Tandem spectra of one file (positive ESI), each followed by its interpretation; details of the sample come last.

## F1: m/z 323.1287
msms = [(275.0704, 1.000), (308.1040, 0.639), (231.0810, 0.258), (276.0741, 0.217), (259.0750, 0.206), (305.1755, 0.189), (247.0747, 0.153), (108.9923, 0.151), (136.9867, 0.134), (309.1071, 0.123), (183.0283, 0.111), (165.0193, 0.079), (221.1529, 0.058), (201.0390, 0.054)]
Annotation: C20H19O4+; most likely C20H18O4 as [M+H]+. No structure assigned. Likely class: Benzene and substituted derivatives. It comes off at 594 s.
Annotated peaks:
- 165.0193 C8H5O4+
- 231.0810 C17H11O+ loss of C3H8O3
- 247.0747 C17H11O2+ loss of C3H8O2
- 259.0750 C18H11O2+ loss of C2H8O2
- 275.0704 C18H11O3+ loss of C2H8O
Chance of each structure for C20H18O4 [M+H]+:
- 4''-Deoxyterphenyllin, COc1cc(-c2ccccc2)c(OC)c(O)c1-c1ccc(O)cc1 (9%)
- 2,5-dimethoxy-3,6-diphenylbenzene-1,4-diol, COc1c(O)c(-c2ccccc2)c(OC)c(O)c1-c1ccccc1 (9%)
- 4,6-dimethoxy-2,5-diphenylbenzene-1,3-diol, COc1c(O)c(-c2ccccc2)c(O)c(OC)c1-c1ccccc1 (7%)
- 3-(4-hydroxyphenyl)-2,5-dimethoxy-6-phenylphenol, COc1cc(-c2ccc(O)cc2)c(OC)c(O)c1-c1ccccc1 (6%)
- other (69%)

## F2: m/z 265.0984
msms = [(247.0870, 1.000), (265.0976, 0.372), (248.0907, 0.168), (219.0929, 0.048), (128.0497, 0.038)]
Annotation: C16H13N2O2+; most likely C16H12N2O2 as [M+H]+. No structure assigned. It comes off at 357 s.
Annotated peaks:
- 219.0929 C15H11N2+ loss of CH2O2
- 247.0870 C16H11N2O+ loss of H2O
- 265.0976 C16H13N2O2+ (precursor)
Chance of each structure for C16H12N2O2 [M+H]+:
- Perlolyrine, OCc1ccc(-c2nccc3c2[nH]c2ccccc23)o1 (30%)
- 2-(3-hydroxy-1H-indol-2-yl)-1H-indol-3-ol, Oc1c(-c2[nH]c3ccccc3c2O)[nH]c2ccccc12 (4%)
- OCc1ccc(-c2nccc3[nH]c4ccccc4c23)o1 (3%)
- other (63%)

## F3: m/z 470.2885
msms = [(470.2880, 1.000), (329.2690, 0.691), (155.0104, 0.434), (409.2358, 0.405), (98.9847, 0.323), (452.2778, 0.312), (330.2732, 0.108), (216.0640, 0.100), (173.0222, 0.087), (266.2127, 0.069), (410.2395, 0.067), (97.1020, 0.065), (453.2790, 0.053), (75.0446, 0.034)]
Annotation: C21H45NO8P+; most likely C21H44NO8P as [M+H]+. No structure assigned. Likely class: Glycerophospholipids. It comes off at 642 s.
Annotated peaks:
- 75.0446 C3H7O2+
- 97.1020 C7H13+
- 98.9847 H4O4P+
- 155.0104 C3H8O5P+
- 329.2690 C19H37O4+
- 409.2358 C19H38O7P+ loss of C2H7NO
- 452.2778 C21H43NO7P+ loss of H2O
- 470.2880 C21H45NO8P+ (precursor)
Chance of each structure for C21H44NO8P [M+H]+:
- NCCOP(=O)(O)OCC(O)COCCCCCCCCCCCCCCCC(=O)O (in silico) (10%)
- other (90%)

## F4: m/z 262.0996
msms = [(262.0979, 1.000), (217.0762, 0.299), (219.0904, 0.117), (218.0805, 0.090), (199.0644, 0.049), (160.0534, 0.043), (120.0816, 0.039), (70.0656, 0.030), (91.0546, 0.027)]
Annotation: C16H12N3O+; most likely C16H11N3O as [M+H]+. No structure assigned. It comes off at 274 s.
Annotated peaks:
- 91.0546 C7H7+
- 217.0762 C15H9N2+ loss of CH3NO
- 219.0904 C15H11N2+ loss of HNCO
- 262.0979 C16H12N3O+ (precursor)
Chance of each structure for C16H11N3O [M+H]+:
- 10H-indolo[3,2-b]quinoline-11-carboxamide, NC(=O)c1c2ccccc2nc2c1[nH]c1ccccc12 (49%)
- 5-cyanobenzo[b][1]benzazepine-11-carboxamide, N#CC1=Cc2ccccc2N(C(N)=O)c2ccccc21 (3%)
- other (48%)

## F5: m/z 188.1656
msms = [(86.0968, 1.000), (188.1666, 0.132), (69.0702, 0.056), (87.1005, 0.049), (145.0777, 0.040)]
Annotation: C10H22NO2+; most likely C10H21NO2 as [M+H]+. No structure assigned. It comes off at 328 s.
Annotated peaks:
- 69.0702 C5H9+
- 86.0968 C5H12N+
- 188.1666 C10H22NO2+ (precursor)

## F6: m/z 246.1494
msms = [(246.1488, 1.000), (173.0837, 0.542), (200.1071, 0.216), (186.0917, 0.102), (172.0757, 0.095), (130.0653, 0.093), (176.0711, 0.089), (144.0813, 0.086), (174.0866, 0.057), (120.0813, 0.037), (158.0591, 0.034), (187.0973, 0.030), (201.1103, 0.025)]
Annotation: C15H20NO2+; most likely C15H19NO2 as [M+H]+. No structure assigned. Likely class: Quinolines and derivatives. It comes off at 485 s.
Annotated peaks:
- 120.0813 C8H10N+
- 130.0653 C9H8N+
- 144.0813 C10H10N+
- 158.0591 C10H8NO+ loss of C5H12O
- 172.0757 C11H10NO+ loss of C4H10O
- 176.0711 C10H10NO2+ loss of C5H10
- 186.0917 C12H12NO+ loss of C3H8O
- 200.1071 C13H14NO+ loss of C2H6O
- 246.1488 C15H20NO2+ (precursor)

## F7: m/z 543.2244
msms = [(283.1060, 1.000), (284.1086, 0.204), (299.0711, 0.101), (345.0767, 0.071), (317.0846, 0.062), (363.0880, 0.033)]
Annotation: Ion formula C28H32N4NaO6+; adduct and structure open. Likely class: Carboxylic acids and derivatives. It comes off at 83 s.

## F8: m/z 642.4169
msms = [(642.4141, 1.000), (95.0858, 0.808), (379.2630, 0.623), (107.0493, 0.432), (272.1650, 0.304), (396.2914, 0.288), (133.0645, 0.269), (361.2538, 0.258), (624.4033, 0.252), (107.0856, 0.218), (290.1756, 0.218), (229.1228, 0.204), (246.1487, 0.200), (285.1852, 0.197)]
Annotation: The ion is best explained as C34H61NO8P+. It comes off at 572 s.
Annotated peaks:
- 95.0858 C7H11+
- 107.0493 C7H7O+
- 107.0856 C8H11+
- 133.0645 C9H9O+
- 246.1487 C15H20NO2+
- 290.1756 C17H24NO3+
- 379.2630 C19H40O5P+
- 396.2914 C19H43NO5P+
- 624.4033 C34H59NO7P+ loss of H2O
- 642.4141 C34H61NO8P+ (precursor)

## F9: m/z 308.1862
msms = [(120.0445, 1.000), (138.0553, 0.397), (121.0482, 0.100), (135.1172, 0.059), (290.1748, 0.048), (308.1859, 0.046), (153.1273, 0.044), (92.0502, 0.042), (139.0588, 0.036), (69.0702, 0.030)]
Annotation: Best ion formula, uncertain: C17H26NO4+. It comes off at 619 s.
Annotated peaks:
- 92.0502 C6H6N+
- 120.0445 C7H6NO+
- 135.1172 C10H15+
- 138.0553 C7H8NO2+
- 153.1273 C10H17O+
- 290.1748 C17H24NO3+ loss of H2O
- 308.1859 C17H26NO4+ (precursor)

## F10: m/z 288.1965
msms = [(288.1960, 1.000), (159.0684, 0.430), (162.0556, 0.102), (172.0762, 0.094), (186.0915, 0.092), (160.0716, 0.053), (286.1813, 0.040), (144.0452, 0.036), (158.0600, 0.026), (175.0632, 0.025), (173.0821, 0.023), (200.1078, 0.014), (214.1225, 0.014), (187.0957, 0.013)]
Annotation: Ion formula C18H26NO2+; adduct and structure open. Likely class: Quinolines and derivatives. It comes off at 637 s.
Annotated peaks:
- 144.0452 C9H6NO+
- 158.0600 C10H8NO+
- 162.0556 C9H8NO2+
- 172.0762 C11H10NO+
- 186.0915 C12H12NO+
- 288.1960 C18H26NO2+ (precursor)

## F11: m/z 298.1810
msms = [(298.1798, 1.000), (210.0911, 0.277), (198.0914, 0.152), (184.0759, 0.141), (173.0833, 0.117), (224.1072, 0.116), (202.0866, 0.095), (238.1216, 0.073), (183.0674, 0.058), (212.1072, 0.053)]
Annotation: Formula only (level 4): ion C19H24NO2+; adduct uncertain. It comes off at 489 s.
Annotated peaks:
- 184.0759 C12H10NO+
- 198.0914 C13H12NO+
- 202.0866 C12H12NO2+ loss of C7H12
- 210.0911 C14H12NO+ loss of C5H12O
- 212.1072 C14H14NO+ loss of C5H10O
- 224.1072 C15H14NO+ loss of C4H10O
- 238.1216 C16H16NO+ loss of C3H8O
- 298.1798 C19H24NO2+ (precursor)

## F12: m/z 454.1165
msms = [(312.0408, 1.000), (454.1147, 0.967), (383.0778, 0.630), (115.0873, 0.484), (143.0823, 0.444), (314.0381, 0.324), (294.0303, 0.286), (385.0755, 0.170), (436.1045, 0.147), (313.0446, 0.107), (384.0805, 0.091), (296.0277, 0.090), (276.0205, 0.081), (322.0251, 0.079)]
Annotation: C17H26Cl2N3O7+; most likely C17H25Cl2N3O7 as [M+H]+. No structure assigned. It comes off at 194 s.
Annotated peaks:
- 115.0873 C5H11N2O+
- 143.0823 C6H11N2O2+
- 276.0205 C11H12Cl2NO3+
- 294.0303 C11H14Cl2NO4+
- 312.0408 C11H16Cl2NO5+
- 314.0381 C14H14Cl2NO3+
- 322.0251 C12H14Cl2NO5+
- 383.0778 C14H21Cl2N2O6+ loss of C3H5NO
- 436.1045 C17H24Cl2N3O6+ loss of H2O
- 454.1147 C17H26Cl2N3O7+ (precursor)
Chance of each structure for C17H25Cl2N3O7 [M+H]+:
- CC(N)C(=O)NC(C)C(=O)NC1C2C(=C(O)OC1(C)C(Cl)Cl)C(=O)CC(O)C2O (in silico) (9%)
- CC(N)C(=O)CC(NC1C2C(C(=O)CC(O)C2O)C(=O)OC1(C)C(Cl)Cl)C(N)=O (8%)
- other (83%)

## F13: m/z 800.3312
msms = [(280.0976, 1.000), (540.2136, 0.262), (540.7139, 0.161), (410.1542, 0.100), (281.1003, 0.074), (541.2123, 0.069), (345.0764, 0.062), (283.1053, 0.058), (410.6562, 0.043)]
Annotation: No annotation. It comes off at 117 s.

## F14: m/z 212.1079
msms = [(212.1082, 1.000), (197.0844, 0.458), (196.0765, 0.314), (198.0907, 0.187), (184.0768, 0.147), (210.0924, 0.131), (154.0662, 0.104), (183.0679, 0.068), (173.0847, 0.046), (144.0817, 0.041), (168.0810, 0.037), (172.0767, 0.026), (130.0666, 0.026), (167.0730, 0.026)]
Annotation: Level 4: C14H14NO+. It comes off at 666 s.
Annotated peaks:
- 130.0666 C9H8N+ loss of C5H6O
- 144.0817 C10H10N+ loss of C4H4O
- 154.0662 C11H8N+ loss of C3H6O
- 168.0810 C12H10N+ loss of C2H4O
- 172.0767 C11H10NO+ loss of C3H4
- 184.0768 C12H10NO+ loss of C2H4
- 196.0765 C13H10NO+ loss of CH4
- 212.1082 C14H14NO+ (precursor)

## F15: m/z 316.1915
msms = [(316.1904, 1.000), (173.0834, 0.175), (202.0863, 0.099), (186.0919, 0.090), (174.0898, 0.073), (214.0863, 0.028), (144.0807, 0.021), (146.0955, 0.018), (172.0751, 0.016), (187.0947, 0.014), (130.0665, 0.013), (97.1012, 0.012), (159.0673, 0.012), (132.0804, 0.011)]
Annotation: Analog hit: HMHQ | CCCCCCCc1nc2ccccc2c(O)c1C | [M+H]+ | delta +58.0055 | +C2H2O2. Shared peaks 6, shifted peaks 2. So [M+H]+ of C19H25NO3. The link is tentative. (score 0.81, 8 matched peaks). It comes off at 565 s.
Annotated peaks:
- 130.0665 C9H8N+
- 144.0807 C10H10N+
- 172.0751 C11H10NO+
- 186.0919 C12H12NO+
- 202.0863 C12H12NO2+
- 316.1904 C19H26NO3+ (precursor)

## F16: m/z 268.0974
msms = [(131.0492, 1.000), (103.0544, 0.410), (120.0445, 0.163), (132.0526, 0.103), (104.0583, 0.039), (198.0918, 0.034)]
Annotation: C16H14NO3+; most likely C16H13NO3 as [M+H]+. No structure assigned. Likely class: Cinnamic acids and derivatives. It comes off at 561 s.
Annotated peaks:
- 103.0544 C8H7+
- 120.0445 C7H6NO+
- 131.0492 C9H7O+
Chance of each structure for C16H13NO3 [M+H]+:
- 2-[[(E)-3-phenylprop-2-enoyl]amino]benzoic acid, O=C(C=Cc1ccccc1)Nc1ccccc1C(=O)O (37%)
- other (63%)

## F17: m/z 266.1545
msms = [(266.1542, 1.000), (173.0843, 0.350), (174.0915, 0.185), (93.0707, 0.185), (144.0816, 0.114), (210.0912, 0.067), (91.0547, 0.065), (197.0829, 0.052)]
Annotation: C18H20NO+; most likely C18H19NO as [M+H]+. No structure assigned. Likely class: Quinolines and derivatives. It comes off at 510 s.
Annotated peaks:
- 91.0547 C7H7+
- 93.0707 C7H9+
- 144.0816 C10H10N+
- 174.0915 C11H12NO+ loss of C7H8
- 210.0912 C14H12NO+ loss of C4H8
- 266.1542 C18H20NO+ (precursor)

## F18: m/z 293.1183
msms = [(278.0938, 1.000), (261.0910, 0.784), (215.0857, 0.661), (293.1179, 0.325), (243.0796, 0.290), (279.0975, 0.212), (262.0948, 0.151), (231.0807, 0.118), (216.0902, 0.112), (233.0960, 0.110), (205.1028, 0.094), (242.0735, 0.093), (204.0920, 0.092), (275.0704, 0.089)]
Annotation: C19H17O3+; most likely C19H16O3 as [M+H]+. No structure assigned. Likely class: Benzene and substituted derivatives. It comes off at 574 s.
Annotated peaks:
- 205.1028 C16H13+ loss of C3H4O3
- 215.0857 C17H11+ loss of C2H6O3
- 231.0807 C17H11O+ loss of C2H6O2
- 233.0960 C17H13O+ loss of C2H4O2
- 243.0796 C18H11O+ loss of CH6O2
- 261.0910 C18H13O2+ loss of CH4O
- 293.1179 C19H17O3+ (precursor)

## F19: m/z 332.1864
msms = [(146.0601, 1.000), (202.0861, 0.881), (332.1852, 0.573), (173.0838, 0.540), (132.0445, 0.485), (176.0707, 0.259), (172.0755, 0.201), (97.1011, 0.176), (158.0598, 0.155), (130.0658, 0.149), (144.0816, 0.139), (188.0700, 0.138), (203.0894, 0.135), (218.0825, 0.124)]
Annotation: Ion formula C19H26NO4+; adduct and structure open. It comes off at 625 s.
Annotated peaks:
- 97.1011 C7H13+
- 130.0658 C9H8N+
- 132.0445 C8H6NO+
- 144.0816 C10H10N+
- 146.0601 C9H8NO+
- 158.0598 C10H8NO+
- 172.0755 C11H10NO+
- 176.0707 C10H10NO2+
- 188.0700 C11H10NO2+
- 202.0861 C12H12NO2+
- 218.0825 C12H12NO3+
- 332.1852 C19H26NO4+ (precursor)

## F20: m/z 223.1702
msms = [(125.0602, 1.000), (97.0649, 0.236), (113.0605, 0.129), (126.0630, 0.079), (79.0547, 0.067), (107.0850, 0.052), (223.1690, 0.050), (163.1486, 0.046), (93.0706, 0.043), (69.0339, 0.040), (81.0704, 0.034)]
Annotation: Ion formula C14H23O2+; adduct and structure open. It comes off at 674 s.
Annotated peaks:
- 69.0339 C4H5O+
- 79.0547 C6H7+
- 93.0706 C7H9+
- 97.0649 C6H9O+
- 107.0850 C8H11+
- 113.0605 C6H9O2+
- 125.0602 C7H9O2+ loss of C7H14
- 163.1486 C12H19+ loss of C2H4O2
- 223.1690 C14H23O2+ (precursor)

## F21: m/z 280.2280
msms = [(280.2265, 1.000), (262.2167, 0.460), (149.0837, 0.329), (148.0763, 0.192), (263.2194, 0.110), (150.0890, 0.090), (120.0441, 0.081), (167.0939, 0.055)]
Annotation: C17H30NO2+; most likely C17H29NO2 as [M+H]+. No structure assigned. It comes off at 509 s.
Annotated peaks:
- 120.0441 C7H6NO+
- 148.0763 C9H10NO+
- 262.2167 C17H28NO+ loss of H2O
- 280.2265 C17H30NO2+ (precursor)

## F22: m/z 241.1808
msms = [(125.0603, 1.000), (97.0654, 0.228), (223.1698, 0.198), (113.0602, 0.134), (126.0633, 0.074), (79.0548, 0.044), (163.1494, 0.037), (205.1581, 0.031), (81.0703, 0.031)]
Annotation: Ion formula C14H25O3+; adduct and structure open. It comes off at 674 s.
Annotated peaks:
- 79.0548 C6H7+
- 97.0654 C6H9O+
- 113.0602 C6H9O2+
- 125.0603 C7H9O2+
- 223.1698 C14H23O2+ loss of H2O

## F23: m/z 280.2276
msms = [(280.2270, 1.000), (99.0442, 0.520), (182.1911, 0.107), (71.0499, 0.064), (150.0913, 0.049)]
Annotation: Ion formula C17H30NO2+; adduct and structure open. It comes off at 542 s.
Annotated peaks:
- 71.0499 C4H7O+
- 99.0442 C5H7O2+
- 150.0913 C9H12NO+
- 182.1911 C12H24N+ loss of C5H6O2
- 280.2270 C17H30NO2+ (precursor)

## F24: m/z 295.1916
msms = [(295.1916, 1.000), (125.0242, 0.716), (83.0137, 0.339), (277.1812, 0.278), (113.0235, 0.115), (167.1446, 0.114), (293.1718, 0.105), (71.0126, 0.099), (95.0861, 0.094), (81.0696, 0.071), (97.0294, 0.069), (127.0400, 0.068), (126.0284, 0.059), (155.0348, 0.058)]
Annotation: C17H27O4+; most likely C17H26O4 as [M+H]+. No structure assigned. It comes off at 673 s.
Annotated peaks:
- 71.0126 C3H3O2+
- 81.0696 C6H9+
- 83.0137 C4H3O2+
- 95.0861 C7H11+
- 97.0294 C5H5O2+
- 113.0235 C5H5O3+
- 125.0242 C6H5O3+
- 127.0400 C6H7O3+
- 155.0348 C7H7O4+
- 167.1446 C11H19O+
- 277.1812 C17H25O3+ loss of H2O
- 295.1916 C17H27O4+ (precursor)

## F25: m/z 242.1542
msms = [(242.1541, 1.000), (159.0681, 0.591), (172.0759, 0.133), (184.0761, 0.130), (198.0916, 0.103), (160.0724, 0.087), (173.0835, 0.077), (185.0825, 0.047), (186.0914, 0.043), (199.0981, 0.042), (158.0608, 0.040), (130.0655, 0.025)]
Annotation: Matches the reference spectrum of 2-(hept-2-en-1-yl)quinolin-4(1H)-one. Formula C16H19NO, ion [M+H]+, structure CCCCC=CCc1cc(=O)c2ccccc2[nH]1. Class: Quinolines and derivatives. It comes off at 503 s.
Annotated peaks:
- 130.0655 C9H8N+
- 158.0608 C10H8NO+ loss of C6H12
- 172.0759 C11H10NO+ loss of C5H10
- 184.0761 C12H10NO+ loss of C4H10
- 186.0914 C12H12NO+ loss of C4H8
- 198.0916 C13H12NO+ loss of C3H8
- 242.1541 C16H20NO+ (precursor)

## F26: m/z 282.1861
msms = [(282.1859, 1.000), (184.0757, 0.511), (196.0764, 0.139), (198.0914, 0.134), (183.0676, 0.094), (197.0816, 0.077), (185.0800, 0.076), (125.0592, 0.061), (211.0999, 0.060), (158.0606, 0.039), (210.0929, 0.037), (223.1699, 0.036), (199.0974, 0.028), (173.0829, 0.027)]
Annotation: The ion is best explained as C19H24NO+. It comes off at 582 s.
Annotated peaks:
- 158.0606 C10H8NO+
- 184.0757 C12H10NO+ loss of C7H14
- 196.0764 C13H10NO+ loss of C6H14
- 198.0914 C13H12NO+ loss of C6H12
- 210.0929 C14H12NO+ loss of C5H12
- 282.1859 C19H24NO+ (precursor)

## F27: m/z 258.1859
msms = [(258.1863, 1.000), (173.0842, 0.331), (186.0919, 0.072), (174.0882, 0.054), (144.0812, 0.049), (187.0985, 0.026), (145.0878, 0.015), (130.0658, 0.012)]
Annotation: [M+H]+, C17H23NO, CCCCCCCc1nc2ccccc2c(O)c1C, HMHQ [level 2]. Compound class: Organoheterocyclic compounds / Quinolines and derivatives. It comes off at 586 s.
Annotated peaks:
- 130.0658 C9H8N+
- 144.0812 C10H10N+
- 186.0919 C12H12NO+ loss of C5H12
- 258.1863 C17H24NO+ (precursor)

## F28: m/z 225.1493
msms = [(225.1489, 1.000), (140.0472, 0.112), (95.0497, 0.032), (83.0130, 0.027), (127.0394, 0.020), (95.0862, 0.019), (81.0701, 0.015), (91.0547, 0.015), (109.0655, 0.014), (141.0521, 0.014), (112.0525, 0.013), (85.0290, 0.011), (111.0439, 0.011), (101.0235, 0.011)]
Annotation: C13H21O3+; most likely C13H20O3 as [M+H]+. No structure assigned. Likely class: Pyrans. It comes off at 574 s.
Annotated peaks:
- 81.0701 C6H9+
- 83.0130 C4H3O2+
- 85.0290 C4H5O2+
- 91.0547 C7H7+
- 95.0497 C6H7O+
- 95.0862 C7H11+
- 101.0235 C4H5O3+
- 109.0655 C7H9O+
- 111.0439 C6H7O2+
- 127.0394 C6H7O3+ loss of C7H14
- 225.1489 C13H21O3+ (precursor)
Chance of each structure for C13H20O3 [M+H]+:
- Violapyrone I, CCCCCCCc1cc(O)c(C)c(=O)o1 (12%)
- Violapyrone B, Cc1c(O)cc(CCCCC(C)C)oc1=O (8%)
- other (80%)

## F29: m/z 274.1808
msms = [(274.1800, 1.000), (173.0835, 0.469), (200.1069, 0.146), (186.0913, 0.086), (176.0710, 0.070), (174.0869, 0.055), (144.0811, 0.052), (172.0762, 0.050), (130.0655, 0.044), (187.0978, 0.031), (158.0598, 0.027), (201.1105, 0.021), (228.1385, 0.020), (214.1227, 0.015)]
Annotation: C17H24NO2+; most likely C17H23NO2 as [M+H]+. No structure assigned. Likely class: Quinolines and derivatives. It comes off at 593 s.
Annotated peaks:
- 130.0655 C9H8N+
- 144.0811 C10H10N+
- 158.0598 C10H8NO+
- 172.0762 C11H10NO+
- 176.0710 C10H10NO2+ loss of C7H14
- 186.0913 C12H12NO+ loss of C5H12O
- 200.1069 C13H14NO+ loss of C4H10O
- 228.1385 C15H18NO+ loss of C2H6O
- 274.1800 C17H24NO2+ (precursor)
Chance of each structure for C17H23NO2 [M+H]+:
- CCCCCCCc1c(C)c(O)c2ccccc2[n+]1[O-] (in silico) (13%)
- 3-heptyl-1-hydroxy-2-methylquinolin-4-one, CCCCCCCc1c(C)n(O)c2ccccc2c1=O (7%)
- 2-n-octyl-4-hydroxyquinoline N-oxide, CCCCCCCCc1cc(O)c2ccccc2[n+]1[O-] (6%)
- other (74%)

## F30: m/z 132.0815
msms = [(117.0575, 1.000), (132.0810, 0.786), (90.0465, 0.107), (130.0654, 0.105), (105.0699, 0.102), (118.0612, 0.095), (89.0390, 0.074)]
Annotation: Ion formula C9H10N+; adduct and structure open. Likely class: Indoles and derivatives. It comes off at 401 s.
Annotated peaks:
- 89.0390 C7H5+ loss of C2H5N
- 105.0699 C8H9+ loss of HCN
- 132.0810 C9H10N+ (precursor)

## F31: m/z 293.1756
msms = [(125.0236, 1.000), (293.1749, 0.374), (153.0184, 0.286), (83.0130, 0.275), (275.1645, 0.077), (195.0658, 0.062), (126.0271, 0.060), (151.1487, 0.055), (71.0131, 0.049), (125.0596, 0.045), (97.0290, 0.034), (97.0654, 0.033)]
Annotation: Ion formula C17H25O4+; adduct and structure open. It comes off at 647 s.
Annotated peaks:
- 71.0131 C3H3O2+
- 83.0130 C4H3O2+
- 125.0236 C6H5O3+
- 125.0596 C7H9O2+
- 151.1487 C11H19+
- 153.0184 C7H5O4+
- 195.0658 C10H11O4+ loss of C7H14
- 275.1645 C17H23O3+ loss of H2O
- 293.1749 C17H25O4+ (precursor)

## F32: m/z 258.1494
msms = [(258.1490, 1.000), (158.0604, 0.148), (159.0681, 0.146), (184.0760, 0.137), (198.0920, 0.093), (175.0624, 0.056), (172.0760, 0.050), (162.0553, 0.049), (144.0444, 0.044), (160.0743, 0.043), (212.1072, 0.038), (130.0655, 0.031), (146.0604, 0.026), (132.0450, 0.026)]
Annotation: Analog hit: a known compound | CCCCCC=CCc1c(C)c(O)c2ccccc2[n+]1[O-] | [M+H]+ | delta -28.0313 | -C2H4. 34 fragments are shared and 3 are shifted. Likely C16H19NO2, observed as [M+H]+. It comes off at 513 s.
Annotated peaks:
- 130.0655 C9H8N+
- 132.0450 C8H6NO+
- 144.0444 C9H6NO+
- 146.0604 C9H8NO+
- 158.0604 C10H8NO+
- 162.0553 C9H8NO2+ loss of C7H12
- 172.0760 C11H10NO+ loss of C5H10O
- 184.0760 C12H10NO+ loss of C4H10O
- 198.0920 C13H12NO+ loss of C3H8O
- 212.1072 C14H14NO+ loss of C2H6O
- 258.1490 C16H20NO2+ (precursor)

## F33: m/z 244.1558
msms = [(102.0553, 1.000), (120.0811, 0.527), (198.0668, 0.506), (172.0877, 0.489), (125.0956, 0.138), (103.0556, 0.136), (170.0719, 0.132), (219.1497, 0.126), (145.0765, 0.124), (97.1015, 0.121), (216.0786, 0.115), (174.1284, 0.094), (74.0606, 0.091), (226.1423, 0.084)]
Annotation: Ion formula C12H22NO4+; adduct and structure open. Likely class: Carboxylic acids and derivatives. It comes off at 323 s.
Annotated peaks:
- 74.0606 C3H8NO+
- 97.1015 C7H13+
- 102.0553 C4H8NO2+
- 103.0556 C8H7+
- 120.0811 C8H10N+
- 125.0956 C8H13O+
- 226.1423 C12H20NO3+ loss of H2O

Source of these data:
Organism or sample type: Burkholderia
MS platform: impact
Extract: ethyl acetate
Time: 24 h
Medium: LB
Strain: Burkholderia multivorans CF-1
Title: Burkholderia trimethoprim LB
Tags: Burkholderia, Trimethoprim
MassIVE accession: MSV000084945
